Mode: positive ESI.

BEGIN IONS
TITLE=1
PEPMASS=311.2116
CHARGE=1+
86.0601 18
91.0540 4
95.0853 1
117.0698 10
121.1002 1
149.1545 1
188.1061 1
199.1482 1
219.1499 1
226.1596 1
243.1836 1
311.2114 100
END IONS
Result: Ion formula C20H27N2O+; adduct and structure open. Class: Benzene and substituted derivatives. Elutes at 4.7 min.

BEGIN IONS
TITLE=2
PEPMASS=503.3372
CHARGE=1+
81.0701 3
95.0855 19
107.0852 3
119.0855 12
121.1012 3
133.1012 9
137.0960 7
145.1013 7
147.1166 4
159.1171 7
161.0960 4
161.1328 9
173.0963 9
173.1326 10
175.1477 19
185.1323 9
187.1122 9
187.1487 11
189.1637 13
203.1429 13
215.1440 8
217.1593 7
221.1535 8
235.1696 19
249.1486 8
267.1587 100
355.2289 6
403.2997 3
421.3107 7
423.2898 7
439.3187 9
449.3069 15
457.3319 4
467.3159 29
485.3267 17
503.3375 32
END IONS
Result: Ion formula C30H47O6+; adduct and structure open. Elutes at 4.8 min.

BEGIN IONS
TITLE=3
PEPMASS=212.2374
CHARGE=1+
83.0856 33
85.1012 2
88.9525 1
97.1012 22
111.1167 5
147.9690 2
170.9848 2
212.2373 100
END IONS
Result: Ion formula C14H30N+; adduct and structure open. Elutes at 4.8 min.

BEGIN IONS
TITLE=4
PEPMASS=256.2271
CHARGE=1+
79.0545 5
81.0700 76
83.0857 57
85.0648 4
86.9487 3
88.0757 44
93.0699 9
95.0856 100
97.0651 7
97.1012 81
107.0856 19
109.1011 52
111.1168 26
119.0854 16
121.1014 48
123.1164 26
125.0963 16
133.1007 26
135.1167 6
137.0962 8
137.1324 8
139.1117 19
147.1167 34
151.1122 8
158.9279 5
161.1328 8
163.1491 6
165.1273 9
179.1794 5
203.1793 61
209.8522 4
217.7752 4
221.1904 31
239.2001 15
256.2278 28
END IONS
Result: Ion formula C15H30NO2+; adduct and structure open. Elutes at 4.8 min.

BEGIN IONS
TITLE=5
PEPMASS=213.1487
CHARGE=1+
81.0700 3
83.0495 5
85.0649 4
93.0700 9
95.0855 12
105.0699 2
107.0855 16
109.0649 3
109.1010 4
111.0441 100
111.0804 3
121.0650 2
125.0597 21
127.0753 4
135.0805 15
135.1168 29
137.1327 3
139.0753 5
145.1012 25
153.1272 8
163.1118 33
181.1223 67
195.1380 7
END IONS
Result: Ion C12H21O3+, likely [M+H]+ of C12H20O3; structure open. Elutes at 4.9 min.

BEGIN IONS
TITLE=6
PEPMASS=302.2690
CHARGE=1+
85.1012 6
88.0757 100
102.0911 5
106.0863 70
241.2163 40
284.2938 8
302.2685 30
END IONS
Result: Ion C17H36NO3+, likely [M+H]+ of C17H35NO3; structure open. Class: Fatty Acyls. Elutes at 4.9 min.
Ranked candidates for C17H35NO3 [M+H]+: N,N-bis(2-hydroxyethyl)tridecanamide, CCCCCCCCCCCCC(=O)N(CCO)CCO: 0.48 | 2-(2-hydroxyethylamino)ethyl tridecanoate, CCCCCCCCCCCCC(=O)OCCNCCO: 0.06 | other: 0.46

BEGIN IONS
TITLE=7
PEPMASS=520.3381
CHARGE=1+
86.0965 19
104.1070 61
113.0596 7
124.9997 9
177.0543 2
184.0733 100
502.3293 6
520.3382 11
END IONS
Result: Lipid: LPC 18:2 (C26H50NO7P, [M+H]+). Elutes at 5.0 min.

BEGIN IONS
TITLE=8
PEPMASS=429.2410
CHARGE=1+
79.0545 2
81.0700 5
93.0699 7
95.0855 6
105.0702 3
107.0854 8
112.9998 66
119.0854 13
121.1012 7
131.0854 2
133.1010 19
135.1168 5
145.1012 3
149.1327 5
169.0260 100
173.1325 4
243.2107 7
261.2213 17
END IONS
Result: Ion formula C22H38O6P+; adduct and structure open. This ion alone may not settle the call. Elutes at 5.0 min.

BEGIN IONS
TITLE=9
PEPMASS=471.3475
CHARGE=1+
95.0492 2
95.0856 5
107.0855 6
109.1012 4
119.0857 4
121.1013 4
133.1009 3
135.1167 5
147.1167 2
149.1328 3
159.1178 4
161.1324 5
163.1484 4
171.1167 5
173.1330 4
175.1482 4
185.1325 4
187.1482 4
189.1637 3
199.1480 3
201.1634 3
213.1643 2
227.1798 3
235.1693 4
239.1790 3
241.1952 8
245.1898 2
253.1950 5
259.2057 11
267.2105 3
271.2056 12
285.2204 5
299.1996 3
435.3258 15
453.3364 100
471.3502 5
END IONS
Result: Ion formula C30H47O4+; adduct and structure open. Elutes at 5.0 min.

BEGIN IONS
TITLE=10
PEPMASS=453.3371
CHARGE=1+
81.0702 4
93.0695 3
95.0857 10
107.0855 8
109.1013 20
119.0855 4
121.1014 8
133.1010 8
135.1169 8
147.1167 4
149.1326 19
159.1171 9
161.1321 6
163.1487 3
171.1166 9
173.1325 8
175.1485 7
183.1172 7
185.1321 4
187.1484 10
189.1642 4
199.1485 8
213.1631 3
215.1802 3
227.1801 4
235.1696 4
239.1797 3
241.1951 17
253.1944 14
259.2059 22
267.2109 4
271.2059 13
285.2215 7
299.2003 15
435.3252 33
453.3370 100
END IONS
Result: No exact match. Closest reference: terpestacin, CC1=CCC2(C)C(=O)C(O)=C(C(C)CO)C2CC=C(C)C(O)CCC(C)=CCC1 ([M+H-H2O]+ 385.2737), shifted by +68.0626 (+C5H8). Ion formula C30H45O3+. Treat the relationship as a lead only. Co-elutes with scan 9, which gives this ion as a fragment: possibly formed in the source. Elutes at 5.0 min.

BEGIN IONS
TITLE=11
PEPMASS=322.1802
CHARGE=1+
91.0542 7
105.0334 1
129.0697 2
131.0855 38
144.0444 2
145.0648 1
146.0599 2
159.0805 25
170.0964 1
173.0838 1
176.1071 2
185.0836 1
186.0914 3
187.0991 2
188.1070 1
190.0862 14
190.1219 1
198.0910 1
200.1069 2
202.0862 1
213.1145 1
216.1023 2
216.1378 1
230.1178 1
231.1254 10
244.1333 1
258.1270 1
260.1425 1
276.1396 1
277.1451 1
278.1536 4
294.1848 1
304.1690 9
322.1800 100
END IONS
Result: Ion C21H24NO2+, likely [M+H]+ of C21H23NO2; structure open. Elutes at 5.1 min.

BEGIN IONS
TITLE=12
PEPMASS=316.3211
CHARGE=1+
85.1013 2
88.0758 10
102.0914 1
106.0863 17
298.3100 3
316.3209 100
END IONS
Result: Ion formula C19H42NO2+; adduct and structure open. Elutes at 5.1 min.

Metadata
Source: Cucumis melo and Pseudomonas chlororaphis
Mass spectrometer: Q Exactive
Preparation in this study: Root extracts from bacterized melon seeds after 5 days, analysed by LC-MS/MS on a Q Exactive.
Setting: root position: inicio
Time: 5 days
Strain: FZB42
Material: seed root
Data set: Bacterized roots 3
Keywords: bacterial interactions
Accession: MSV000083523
